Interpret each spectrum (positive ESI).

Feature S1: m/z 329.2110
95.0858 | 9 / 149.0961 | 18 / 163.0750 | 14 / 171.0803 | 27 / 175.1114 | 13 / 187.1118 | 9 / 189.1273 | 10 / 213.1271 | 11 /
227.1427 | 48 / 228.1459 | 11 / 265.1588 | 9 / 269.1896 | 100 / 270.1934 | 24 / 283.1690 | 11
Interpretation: Composition C21H29O3+; not identified further. Observed at 8.4 min.
Peaks: m/z 283.1690 C19H23O2+ (C2H6O lost); m/z 269.1896 C19H25O+ (C2H4O2 lost); m/z 265.1588 C19H21O+ (C2H8O2 lost); m/z 227.1427 C16H19O+; m/z 213.1271 C15H17O+; m/z 189.1273 C13H17O+; m/z 187.1118 C13H15O+; m/z 175.1114 C12H15O+; m/z 171.0803 C12H11O+; m/z 163.0750 C10H11O2+; m/z 149.0961 C10H13O+; m/z 95.0858 C7H11+

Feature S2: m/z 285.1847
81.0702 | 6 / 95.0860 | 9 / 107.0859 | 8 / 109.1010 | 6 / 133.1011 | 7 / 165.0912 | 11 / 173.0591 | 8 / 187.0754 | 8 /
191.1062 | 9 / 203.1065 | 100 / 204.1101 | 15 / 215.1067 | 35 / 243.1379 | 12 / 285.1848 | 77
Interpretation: Composition C19H25O2+; not identified further. Observed at 8.4 min.
Peaks: m/z 285.1848 C19H25O2+ (precursor); m/z 243.1379 C16H19O2+ (C3H6 lost); m/z 215.1067 C14H15O2+ (C5H10 lost); m/z 203.1065 C13H15O2+ (C6H10 lost); m/z 191.1062 C12H15O2+ (C7H10 lost); m/z 187.0754 C12H11O2+ (C7H14 lost); m/z 173.0591 C11H9O2+; m/z 165.0912 C10H13O2+; m/z 109.1010 C8H13+; m/z 107.0859 C8H11+; m/z 95.0860 C7H11+; m/z 81.0702 C6H9+

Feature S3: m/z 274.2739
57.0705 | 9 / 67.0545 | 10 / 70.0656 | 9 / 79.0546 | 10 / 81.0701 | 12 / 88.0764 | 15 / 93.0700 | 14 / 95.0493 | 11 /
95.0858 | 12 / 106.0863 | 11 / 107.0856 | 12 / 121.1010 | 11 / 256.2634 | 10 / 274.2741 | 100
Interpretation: Composition C16H36NO2+; not identified further. Observed at 8.4 min.
Peaks: m/z 274.2741 C16H36NO2+ (precursor); m/z 256.2634 C16H34NO+ (H2O lost); m/z 107.0856 C8H11+; m/z 95.0858 C7H11+; m/z 93.0700 C7H9+; m/z 81.0701 C6H9+; m/z 79.0546 C6H7+; m/z 67.0545 C5H7+; m/z 57.0705 C4H9+

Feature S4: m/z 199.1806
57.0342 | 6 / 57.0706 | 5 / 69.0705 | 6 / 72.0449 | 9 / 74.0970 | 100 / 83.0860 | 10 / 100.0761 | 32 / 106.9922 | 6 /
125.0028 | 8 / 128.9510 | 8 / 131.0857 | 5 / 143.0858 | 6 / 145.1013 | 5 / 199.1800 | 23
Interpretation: Likely formula C11H22N2O ([M+H]+, ion C11H23N2O+). Likely class: Organic carbonic acids and derivatives. Observed at 8.5 min.
Ranked candidates for C11H22N2O [M+H]+: 3-cyclohexyl-1,1-diethylurea, CCN(CC)C(=O)NC1CCCCC1: 45%; something else: 55%
Peaks: m/z 199.1800 C11H23N2O+ (precursor); m/z 100.0761 C5H10NO+ (C6H13N lost); m/z 83.0860 C6H11+; m/z 74.0970 C4H12N+; m/z 72.0449 C3H6NO+; m/z 69.0705 C5H9+; m/z 57.0706 C4H9+; m/z 57.0342 C3H5O+

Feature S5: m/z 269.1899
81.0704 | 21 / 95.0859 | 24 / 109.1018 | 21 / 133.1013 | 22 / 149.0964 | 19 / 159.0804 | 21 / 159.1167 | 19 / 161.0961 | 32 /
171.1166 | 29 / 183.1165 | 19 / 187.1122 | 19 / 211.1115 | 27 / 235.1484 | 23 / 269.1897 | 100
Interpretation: Composition C19H25O+; not identified further. Observed at 8.5 min.
Peaks: m/z 269.1897 C19H25O+ (precursor); m/z 235.1484 C18H19+ (CH6O lost); m/z 211.1115 C15H15O+ (C4H10 lost); m/z 187.1122 C13H15O+ (C6H10 lost); m/z 183.1165 C14H15+ (C5H10O lost); m/z 171.1166 C13H15+ (C6H10O lost); m/z 161.0961 C11H13O+; m/z 159.1167 C12H15+; m/z 159.0804 C11H11O+; m/z 149.0964 C10H13O+; m/z 109.1018 C8H13+; m/z 95.0859 C7H11+; m/z 81.0704 C6H9+

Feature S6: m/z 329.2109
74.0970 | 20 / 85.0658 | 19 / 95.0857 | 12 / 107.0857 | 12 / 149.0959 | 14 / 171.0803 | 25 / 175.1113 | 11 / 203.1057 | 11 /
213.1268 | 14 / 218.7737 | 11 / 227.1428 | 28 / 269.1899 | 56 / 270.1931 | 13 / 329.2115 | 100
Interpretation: Composition C21H29O3+; not identified further. Observed at 8.5 min.
Peaks: m/z 329.2115 C21H29O3+ (precursor); m/z 269.1899 C19H25O+ (C2H4O2 lost); m/z 227.1428 C16H19O+; m/z 213.1268 C15H17O+; m/z 175.1113 C12H15O+; m/z 171.0803 C12H11O+; m/z 149.0959 C10H13O+; m/z 107.0857 C8H11+; m/z 95.0857 C7H11+; m/z 85.0658 C5H9O+

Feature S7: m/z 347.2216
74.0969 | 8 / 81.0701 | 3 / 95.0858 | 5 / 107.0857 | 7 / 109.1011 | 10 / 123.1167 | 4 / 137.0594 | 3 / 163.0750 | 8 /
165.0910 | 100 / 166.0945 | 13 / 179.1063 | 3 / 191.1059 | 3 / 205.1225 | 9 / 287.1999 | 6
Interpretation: Level 3: related to the [M+H]+ ion of 5'-Carboxy-alpha-chromanol, Cc1c(C)c2c(c(C)c1O)CCC(C)(CCCC(C)C(=O)O)O2, with +C2H2 (+26.0157 Da). (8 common, 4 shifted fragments) So [M+H]+ of C21H30O4. The link is tentative. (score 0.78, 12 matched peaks). Observed at 8.5 min.
Peaks: m/z 179.1063 C11H15O2+; m/z 165.0910 C10H13O2+; m/z 123.1167 C9H15+; m/z 109.1011 C8H13+; m/z 107.0857 C8H11+; m/z 95.0858 C7H11+; m/z 81.0701 C6H9+

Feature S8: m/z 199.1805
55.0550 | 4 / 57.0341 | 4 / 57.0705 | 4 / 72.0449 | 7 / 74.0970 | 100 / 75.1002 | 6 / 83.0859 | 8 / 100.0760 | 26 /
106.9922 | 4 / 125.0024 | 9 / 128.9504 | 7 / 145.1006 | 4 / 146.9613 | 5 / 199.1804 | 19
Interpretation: Likely formula C11H22N2O ([M+H]+, ion C11H23N2O+). Likely class: Organic carbonic acids and derivatives. Observed at 8.6 min.
Ranked candidates for C11H22N2O [M+H]+: 3-cyclohexyl-1,1-diethylurea, CCN(CC)C(=O)NC1CCCCC1: 45%; something else: 55%
Peaks: m/z 199.1804 C11H23N2O+ (precursor); m/z 100.0760 C5H10NO+ (C6H13N lost); m/z 83.0859 C6H11+; m/z 74.0970 C4H12N+; m/z 72.0449 C3H6NO+; m/z 57.0341 C3H5O+

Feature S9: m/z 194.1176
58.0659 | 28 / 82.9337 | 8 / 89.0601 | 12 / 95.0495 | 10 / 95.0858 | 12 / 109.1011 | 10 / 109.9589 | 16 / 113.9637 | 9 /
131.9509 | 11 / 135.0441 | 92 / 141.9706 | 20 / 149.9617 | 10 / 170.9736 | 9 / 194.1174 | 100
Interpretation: Composition C11H16NO2+; not identified further. Observed at 8.6 min.
Peaks: m/z 194.1174 C11H16NO2+ (precursor); m/z 135.0441 C8H7O2+ (C3H9N lost); m/z 109.1011 C8H13+ (C3H3NO2 lost); m/z 95.0858 C7H11+ (C4H5NO2 lost); m/z 95.0495 C6H7O+ (C5H9NO lost); m/z 58.0659 C3H8N+

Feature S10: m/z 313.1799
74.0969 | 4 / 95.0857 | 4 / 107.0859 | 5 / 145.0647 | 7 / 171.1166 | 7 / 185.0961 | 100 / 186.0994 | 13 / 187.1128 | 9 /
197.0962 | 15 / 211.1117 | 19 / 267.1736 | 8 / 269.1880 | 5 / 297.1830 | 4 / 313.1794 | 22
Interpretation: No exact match. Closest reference: 1,4a-dimethyl-9-oxo-7-propan-2-yl-3,4,10,10a-tetrahydro-2H-phenanthrene-1-carboxylic acid, CC(C)c1ccc2c(c1)C(=O)CC1C(C)(C(=O)O)CCCC21C ([M+H]+ 315.1955), shifted by -2.0157 (-H2). 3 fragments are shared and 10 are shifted. Formula C20H24O3, [M+H]+. The link is tentative. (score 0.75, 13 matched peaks). Observed at 8.6 min.
Peaks: m/z 313.1794 C20H25O3+ (precursor); m/z 211.1117 C15H15O+; m/z 197.0962 C14H13O+; m/z 187.1128 C13H15O+; m/z 185.0961 C13H13O+; m/z 171.1166 C13H15+; m/z 145.0647 C10H9O+; m/z 107.0859 C8H11+

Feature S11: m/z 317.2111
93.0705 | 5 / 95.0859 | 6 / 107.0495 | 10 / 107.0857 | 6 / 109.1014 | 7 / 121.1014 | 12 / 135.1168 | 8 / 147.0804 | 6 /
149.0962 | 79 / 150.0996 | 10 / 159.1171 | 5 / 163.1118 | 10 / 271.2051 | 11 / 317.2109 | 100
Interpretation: Likely formula C20H28O3 ([M+H]+, ion C20H29O3+). Likely class: Prenol lipids. Observed at 8.6 min.
Ranked candidates for C20H28O3 [M+H]+: CC(C)C1C=CC2=C(CCC3C(C)(C(=O)O)CCCC23C)C1=O: 15%; C=CC1(C)CC2CCC3C(C)(C(=O)O)CCCC3(C)C2=CC1=O: 13%; CC(C)C1=CC2=CCC3C(C)(C(=O)O)CCCC3(C)C2CC1=O: 11%; C=C1C(=O)C23CCC1CC2C1(C)CCCC(C)(C(=O)O)C1CC3: 7%; CC1=CC23CCC4C(C)(C(=O)O)CCCC4(C)C2CC1C(=O)C3: 4%; something else: 50%
Peaks: m/z 317.2109 C20H29O3+ (precursor); m/z 271.2051 C19H27O+ (CH2O2 lost); m/z 163.1118 C11H15O+; m/z 159.1171 C12H15+; m/z 149.0962 C10H13O+; m/z 147.0804 C10H11O+; m/z 135.1168 C10H15+; m/z 109.1014 C8H13+; m/z 107.0857 C8H11+; m/z 107.0495 C7H7O+; m/z 95.0859 C7H11+; m/z 93.0705 C7H9+

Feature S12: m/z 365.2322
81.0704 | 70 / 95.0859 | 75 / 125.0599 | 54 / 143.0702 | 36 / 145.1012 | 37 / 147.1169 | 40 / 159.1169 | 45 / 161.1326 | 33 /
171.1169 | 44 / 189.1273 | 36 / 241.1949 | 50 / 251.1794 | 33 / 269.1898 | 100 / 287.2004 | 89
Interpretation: Composition C21H33O5+; not identified further. Observed at 8.6 min.
Peaks: m/z 287.2004 C19H27O2+ (C2H6O3 lost); m/z 269.1898 C19H25O+ (C2H8O4 lost); m/z 251.1794 C19H23+; m/z 241.1949 C18H25+; m/z 189.1273 C13H17O+; m/z 171.1169 C13H15+; m/z 161.1326 C12H17+; m/z 159.1169 C12H15+; m/z 147.1169 C11H15+; m/z 145.1012 C11H13+; m/z 143.0702 C7H11O3+; m/z 125.0599 C7H9O2+; m/z 95.0859 C7H11+; m/z 81.0704 C6H9+

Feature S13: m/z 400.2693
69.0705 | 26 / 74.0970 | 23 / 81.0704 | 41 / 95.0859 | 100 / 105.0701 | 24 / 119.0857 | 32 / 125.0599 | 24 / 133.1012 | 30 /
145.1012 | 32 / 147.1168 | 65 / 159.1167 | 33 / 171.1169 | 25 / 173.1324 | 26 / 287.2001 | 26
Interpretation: Composition C21H38NO6+; not identified further. Observed at 8.6 min.
Peaks: m/z 287.2001 C19H27O2+; m/z 173.1324 C13H17+; m/z 171.1169 C13H15+; m/z 159.1167 C12H15+; m/z 147.1168 C11H15+; m/z 145.1012 C11H13+; m/z 125.0599 C7H9O2+; m/z 119.0857 C9H11+; m/z 105.0701 C8H9+; m/z 95.0859 C7H11+; m/z 81.0704 C6H9+; m/z 69.0705 C5H9+

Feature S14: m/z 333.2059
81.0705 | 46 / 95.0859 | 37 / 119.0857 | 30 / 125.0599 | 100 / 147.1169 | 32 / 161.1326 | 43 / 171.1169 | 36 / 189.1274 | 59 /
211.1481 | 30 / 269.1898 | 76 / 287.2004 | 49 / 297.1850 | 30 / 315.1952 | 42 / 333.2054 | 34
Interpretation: Composition C20H29O4+; not identified further. Observed at 8.6 min.
Peaks: m/z 333.2054 C20H29O4+ (precursor); m/z 315.1952 C20H27O3+ (H2O lost); m/z 297.1850 C20H25O2+ (2 H2O lost); m/z 287.2004 C19H27O2+ (CH2O2 lost); m/z 269.1898 C19H25O+ (CH2O2 + H2O lost); m/z 211.1481 C16H19+; m/z 189.1274 C13H17O+; m/z 171.1169 C13H15+; m/z 161.1326 C12H17+; m/z 147.1169 C11H15+; m/z 125.0599 C7H9O2+; m/z 119.0857 C9H11+; m/z 95.0859 C7H11+; m/z 81.0705 C6H9+

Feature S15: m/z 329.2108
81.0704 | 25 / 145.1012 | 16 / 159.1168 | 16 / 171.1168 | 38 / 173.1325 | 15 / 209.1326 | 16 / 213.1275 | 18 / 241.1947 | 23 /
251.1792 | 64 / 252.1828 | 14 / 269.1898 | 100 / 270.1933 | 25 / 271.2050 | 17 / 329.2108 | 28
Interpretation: Composition C21H29O3+; not identified further. Observed at 8.6 min.
Peaks: m/z 329.2108 C21H29O3+ (precursor); m/z 269.1898 C19H25O+ (C2H4O2 lost); m/z 251.1792 C19H23+ (C2H6O3 lost); m/z 241.1947 C18H25+ (C3H4O3 lost); m/z 213.1275 C15H17O+; m/z 209.1326 C16H17+; m/z 173.1325 C13H17+; m/z 171.1168 C13H15+; m/z 159.1168 C12H15+; m/z 145.1012 C11H13+; m/z 81.0704 C6H9+

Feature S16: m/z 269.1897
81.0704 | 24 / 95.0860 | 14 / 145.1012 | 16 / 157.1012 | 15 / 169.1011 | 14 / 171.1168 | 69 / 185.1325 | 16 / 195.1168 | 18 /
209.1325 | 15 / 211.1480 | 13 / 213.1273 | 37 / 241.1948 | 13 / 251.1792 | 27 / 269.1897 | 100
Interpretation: Composition C19H25O+; not identified further. May be an in-source fragment of S12. Observed at 8.6 min.
Peaks: m/z 269.1897 C19H25O+ (precursor); m/z 251.1792 C19H23+ (H2O lost); m/z 241.1948 C18H25+ (CO lost); m/z 213.1273 C15H17O+ (C4H8 lost); m/z 211.1480 C16H19+ (C3H6O lost); m/z 209.1325 C16H17+ (C3H8O lost); m/z 195.1168 C15H15+ (C4H10O lost); m/z 185.1325 C14H17+ (C5H8O lost); m/z 171.1168 C13H15+ (C6H10O lost); m/z 169.1011 C13H13+; m/z 157.1012 C12H13+; m/z 145.1012 C11H13+; m/z 95.0860 C7H11+; m/z 81.0704 C6H9+

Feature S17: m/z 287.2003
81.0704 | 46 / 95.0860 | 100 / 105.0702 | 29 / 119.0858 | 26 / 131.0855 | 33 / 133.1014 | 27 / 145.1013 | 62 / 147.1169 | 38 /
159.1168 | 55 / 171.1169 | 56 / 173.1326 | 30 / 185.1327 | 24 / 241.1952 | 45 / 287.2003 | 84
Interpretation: Composition C19H27O2+; not identified further. May be an in-source fragment of S12. Observed at 8.7 min.
Peaks: m/z 287.2003 C19H27O2+ (precursor); m/z 241.1952 C18H25+ (CH2O2 lost); m/z 185.1327 C14H17+; m/z 173.1326 C13H17+; m/z 171.1169 C13H15+; m/z 159.1168 C12H15+; m/z 147.1169 C11H15+; m/z 145.1013 C11H13+; m/z 131.0855 C10H11+; m/z 119.0858 C9H11+; m/z 105.0702 C8H9+; m/z 95.0860 C7H11+; m/z 81.0704 C6H9+

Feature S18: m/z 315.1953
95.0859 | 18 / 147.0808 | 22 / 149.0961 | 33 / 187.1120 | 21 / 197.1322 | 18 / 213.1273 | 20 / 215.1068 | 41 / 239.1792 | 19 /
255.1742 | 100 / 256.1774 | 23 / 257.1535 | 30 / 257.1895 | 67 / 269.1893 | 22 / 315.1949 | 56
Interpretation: Composition C20H27O3+; not identified further. Possibly an in-source product of S14. Observed at 8.7 min.
Peaks: m/z 315.1949 C20H27O3+ (precursor); m/z 257.1895 C18H25O+ (C2H2O2 lost); m/z 257.1535 C17H21O2+ (C3H6O lost); m/z 255.1742 C18H23O+ (C2H4O2 lost); m/z 239.1792 C18H23+ (C2H4O3 lost); m/z 215.1068 C14H15O2+; m/z 213.1273 C15H17O+; m/z 197.1322 C15H17+; m/z 187.1120 C13H15O+; m/z 149.0961 C10H13O+; m/z 147.0808 C10H11O+; m/z 95.0859 C7H11+

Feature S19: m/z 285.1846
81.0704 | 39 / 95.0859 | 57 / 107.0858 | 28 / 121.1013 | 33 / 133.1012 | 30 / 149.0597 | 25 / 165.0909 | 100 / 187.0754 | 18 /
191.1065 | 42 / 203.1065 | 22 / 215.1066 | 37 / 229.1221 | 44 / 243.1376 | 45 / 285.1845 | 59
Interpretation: Composition C19H25O2+; not identified further. Observed at 8.7 min.
Peaks: m/z 285.1845 C19H25O2+ (precursor); m/z 243.1376 C16H19O2+ (C3H6 lost); m/z 229.1221 C15H17O2+ (C4H8 lost); m/z 215.1066 C14H15O2+ (C5H10 lost); m/z 203.1065 C13H15O2+ (C6H10 lost); m/z 191.1065 C12H15O2+ (C7H10 lost); m/z 187.0754 C12H11O2+ (C7H14 lost); m/z 165.0909 C10H13O2+; m/z 149.0597 C9H9O2+; m/z 107.0858 C8H11+; m/z 95.0859 C7H11+; m/z 81.0704 C6H9+

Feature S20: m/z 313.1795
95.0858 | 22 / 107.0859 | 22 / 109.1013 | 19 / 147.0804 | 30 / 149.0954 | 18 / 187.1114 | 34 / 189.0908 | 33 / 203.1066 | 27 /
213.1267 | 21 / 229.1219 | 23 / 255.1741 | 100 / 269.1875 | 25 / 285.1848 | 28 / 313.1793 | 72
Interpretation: Composition C20H25O3+; not identified further. Observed at 8.7 min.
Peaks: m/z 313.1793 C20H25O3+ (precursor); m/z 285.1848 C19H25O2+ (CO lost); m/z 255.1741 C18H23O+ (C2H2O2 lost); m/z 229.1219 C15H17O2+ (C5H8O lost); m/z 213.1267 C15H17O+; m/z 203.1066 C13H15O2+; m/z 189.0908 C12H13O2+; m/z 187.1114 C13H15O+; m/z 149.0954 C10H13O+; m/z 147.0804 C10H11O+; m/z 109.1013 C8H13+; m/z 107.0859 C8H11+; m/z 95.0858 C7H11+

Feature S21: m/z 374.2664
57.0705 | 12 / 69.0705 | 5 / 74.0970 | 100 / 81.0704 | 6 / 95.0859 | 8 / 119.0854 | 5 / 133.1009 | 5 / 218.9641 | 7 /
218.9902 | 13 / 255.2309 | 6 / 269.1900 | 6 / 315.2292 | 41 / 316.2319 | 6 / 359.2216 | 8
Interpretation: Composition C21H37NNaO3+; not identified further. Another ion of the same compound would help confirm this. Observed at 8.7 min.
Peaks: m/z 315.2292 C19H32NaO2+ (C2H5NO lost); m/z 269.1900 C19H25O+; m/z 119.0854 C9H11+; m/z 95.0859 C7H11+; m/z 81.0704 C6H9+; m/z 74.0970 C4H12N+; m/z 69.0705 C5H9+; m/z 57.0705 C4H9+

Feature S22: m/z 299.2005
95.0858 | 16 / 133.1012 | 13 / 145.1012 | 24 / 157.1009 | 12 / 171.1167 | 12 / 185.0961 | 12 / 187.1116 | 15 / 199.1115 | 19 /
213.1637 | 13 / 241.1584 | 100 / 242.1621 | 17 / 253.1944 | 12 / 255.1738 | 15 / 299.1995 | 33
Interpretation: Composition C20H27O2+; not identified further. Observed at 8.7 min.
Ranked candidates for C20H28O3 [M+H-H2O]+: CC(C)(O)c1ccc2c(c1)CCC1C(C)(C(=O)O)CCCC21C: 14%; something else: 86%
Peaks: m/z 299.1995 C20H27O2+ (precursor); m/z 255.1738 C18H23O+ (C2H4O lost); m/z 241.1584 C17H21O+ (C3H6O lost); m/z 213.1637 C16H21+ (C4H6O2 lost); m/z 199.1115 C14H15O+; m/z 187.1116 C13H15O+; m/z 185.0961 C13H13O+; m/z 171.1167 C13H15+; m/z 157.1009 C12H13+; m/z 145.1012 C11H13+; m/z 95.0858 C7H11+

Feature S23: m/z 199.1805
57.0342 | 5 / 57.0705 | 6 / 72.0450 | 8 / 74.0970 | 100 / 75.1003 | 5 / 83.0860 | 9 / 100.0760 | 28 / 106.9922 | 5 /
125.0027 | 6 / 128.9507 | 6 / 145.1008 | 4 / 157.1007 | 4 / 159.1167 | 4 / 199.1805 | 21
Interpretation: Likely formula C11H22N2O ([M+H]+, ion C11H23N2O+). Observed at 8.7 min.
Ranked candidates for C11H22N2O [M+H]+: 3-cyclohexyl-1,1-diethylurea, CCN(CC)C(=O)NC1CCCCC1: 45%; something else: 55%
Peaks: m/z 199.1805 C11H23N2O+ (precursor); m/z 100.0760 C5H10NO+ (C6H13N lost); m/z 83.0860 C6H11+; m/z 74.0970 C4H12N+; m/z 72.0450 C3H6NO+; m/z 57.0705 C4H9+; m/z 57.0342 C3H5O+

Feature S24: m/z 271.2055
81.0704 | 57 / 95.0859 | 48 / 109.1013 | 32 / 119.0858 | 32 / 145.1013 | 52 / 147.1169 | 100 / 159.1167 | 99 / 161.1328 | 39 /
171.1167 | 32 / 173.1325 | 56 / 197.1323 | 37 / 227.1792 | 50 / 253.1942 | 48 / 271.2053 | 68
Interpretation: Composition C19H27O+; not identified further. Observed at 8.7 min.
Peaks: m/z 271.2053 C19H27O+ (precursor); m/z 227.1792 C17H23+ (C2H4O lost); m/z 197.1323 C15H17+ (C4H10O lost); m/z 173.1325 C13H17+ (C6H10O lost); m/z 171.1167 C13H15+; m/z 161.1328 C12H17+; m/z 159.1167 C12H15+; m/z 147.1169 C11H15+; m/z 145.1013 C11H13+; m/z 119.0858 C9H11+; m/z 109.1013 C8H13+; m/z 95.0859 C7H11+; m/z 81.0704 C6H9+

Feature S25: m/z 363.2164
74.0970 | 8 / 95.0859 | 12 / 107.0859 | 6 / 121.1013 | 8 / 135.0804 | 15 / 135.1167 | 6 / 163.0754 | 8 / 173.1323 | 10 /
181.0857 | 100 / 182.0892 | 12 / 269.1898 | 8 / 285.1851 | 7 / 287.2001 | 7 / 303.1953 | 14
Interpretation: Likely formula C21H30O5 ([M+H]+, ion C21H31O5+). Observed at 8.8 min.
Peaks: m/z 303.1953 C19H27O3+ (C2H4O2 lost); m/z 287.2001 C19H27O2+ (C2H4O3 lost); m/z 285.1851 C19H25O2+ (C2H6O3 lost); m/z 269.1898 C19H25O+ (C2H6O4 lost); m/z 181.0857 C10H13O3+; m/z 173.1323 C13H17+; m/z 163.0754 C10H11O2+; m/z 135.1167 C10H15+; m/z 135.0804 C9H11O+; m/z 107.0859 C8H11+; m/z 95.0859 C7H11+

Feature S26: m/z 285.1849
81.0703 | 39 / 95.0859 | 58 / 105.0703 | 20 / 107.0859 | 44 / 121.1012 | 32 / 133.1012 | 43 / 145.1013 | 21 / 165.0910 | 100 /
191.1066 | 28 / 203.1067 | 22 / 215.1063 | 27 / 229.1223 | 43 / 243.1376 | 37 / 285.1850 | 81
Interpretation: Composition C19H25O2+; not identified further. Observed at 8.8 min.
Peaks: m/z 285.1850 C19H25O2+ (precursor); m/z 243.1376 C16H19O2+ (C3H6 lost); m/z 229.1223 C15H17O2+ (C4H8 lost); m/z 215.1063 C14H15O2+ (C5H10 lost); m/z 203.1067 C13H15O2+ (C6H10 lost); m/z 191.1066 C12H15O2+ (C7H10 lost); m/z 165.0910 C10H13O2+; m/z 145.1013 C11H13+; m/z 107.0859 C8H11+; m/z 105.0703 C8H9+; m/z 95.0859 C7H11+; m/z 81.0703 C6H9+

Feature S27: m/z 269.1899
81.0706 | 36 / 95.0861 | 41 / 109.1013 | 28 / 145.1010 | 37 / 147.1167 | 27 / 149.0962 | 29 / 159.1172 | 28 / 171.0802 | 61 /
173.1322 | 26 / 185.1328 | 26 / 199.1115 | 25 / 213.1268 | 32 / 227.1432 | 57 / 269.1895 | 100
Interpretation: Composition C19H25O+; not identified further. Observed at 8.8 min.
Peaks: m/z 269.1895 C19H25O+ (precursor); m/z 227.1432 C16H19O+ (C3H6 lost); m/z 213.1268 C15H17O+ (C4H8 lost); m/z 199.1115 C14H15O+ (C5H10 lost); m/z 185.1328 C14H17+ (C5H8O lost); m/z 173.1322 C13H17+ (C6H8O lost); m/z 171.0802 C12H11O+ (C7H14 lost); m/z 159.1172 C12H15+; m/z 149.0962 C10H13O+; m/z 147.1167 C11H15+; m/z 145.1010 C11H13+; m/z 109.1013 C8H13+; m/z 95.0861 C7H11+; m/z 81.0706 C6H9+

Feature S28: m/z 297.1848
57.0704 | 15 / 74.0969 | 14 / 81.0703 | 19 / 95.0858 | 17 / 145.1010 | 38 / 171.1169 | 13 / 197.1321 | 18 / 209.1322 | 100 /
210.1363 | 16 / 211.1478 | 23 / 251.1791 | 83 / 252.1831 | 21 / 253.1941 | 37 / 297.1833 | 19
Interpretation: Composition C20H25O2+; not identified further. Observed at 8.8 min.
Peaks: m/z 297.1833 C20H25O2+ (precursor); m/z 251.1791 C19H23+ (CH2O2 lost); m/z 211.1478 C16H19+ (C4H6O2 lost); m/z 209.1322 C16H17+ (C4H8O2 lost); m/z 197.1321 C15H17+; m/z 171.1169 C13H15+; m/z 145.1010 C11H13+; m/z 95.0858 C7H11+; m/z 81.0703 C6H9+; m/z 57.0704 C4H9+

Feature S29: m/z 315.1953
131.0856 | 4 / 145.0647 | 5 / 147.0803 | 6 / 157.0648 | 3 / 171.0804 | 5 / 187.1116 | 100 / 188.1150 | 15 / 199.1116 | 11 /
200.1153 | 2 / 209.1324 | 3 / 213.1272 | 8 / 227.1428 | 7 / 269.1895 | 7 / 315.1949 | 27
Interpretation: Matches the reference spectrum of 1,4a-dimethyl-9-oxo-7-propan-2-yl-3,4,10,10a-tetrahydro-2H-phenanthrene-1-carboxylic acid. Formula C20H26O3, ion [M+H]+, structure CC(C)c1ccc2c(c1)C(=O)CC1C(C)(C(=O)O)CCCC21C. Observed at 8.8 min.
Peaks: m/z 315.1949 C20H27O3+ (precursor); m/z 269.1895 C19H25O+ (CH2O2 lost); m/z 227.1428 C16H19O+ (C4H8O2 lost); m/z 213.1272 C15H17O+; m/z 209.1324 C16H17+; m/z 199.1116 C14H15O+; m/z 187.1116 C13H15O+; m/z 171.0804 C12H11O+; m/z 157.0648 C11H9O+; m/z 147.0803 C10H11O+; m/z 145.0647 C10H9O+; m/z 131.0856 C10H11+

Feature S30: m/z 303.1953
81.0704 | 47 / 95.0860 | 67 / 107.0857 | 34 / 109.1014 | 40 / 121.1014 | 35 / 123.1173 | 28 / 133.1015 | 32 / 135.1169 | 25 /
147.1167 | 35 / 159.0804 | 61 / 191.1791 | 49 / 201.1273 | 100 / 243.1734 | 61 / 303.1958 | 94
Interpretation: Composition C19H27O3+; not identified further. Observed at 8.8 min.
Peaks: m/z 303.1958 C19H27O3+ (precursor); m/z 201.1273 C14H17O+; m/z 191.1791 C14H23+; m/z 159.0804 C11H11O+; m/z 147.1167 C11H15+; m/z 135.1169 C10H15+; m/z 123.1173 C9H15+; m/z 109.1014 C8H13+; m/z 107.0857 C8H11+; m/z 95.0860 C7H11+; m/z 81.0704 C6H9+

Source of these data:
Source given for the study: environmental samples
Instrument: Q Exactive HF
Preparation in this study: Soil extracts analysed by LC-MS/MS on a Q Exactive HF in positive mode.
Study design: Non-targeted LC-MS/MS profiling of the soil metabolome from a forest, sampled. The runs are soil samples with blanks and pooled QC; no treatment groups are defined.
Material: forest soil
Setting: forest
Method: positive mode LC-MS/MS, Q Exactive HF
Title: Tuebingen Forest Soil Meta-Metabolome
Tags: Soil, Meta-Metabolome
Accession: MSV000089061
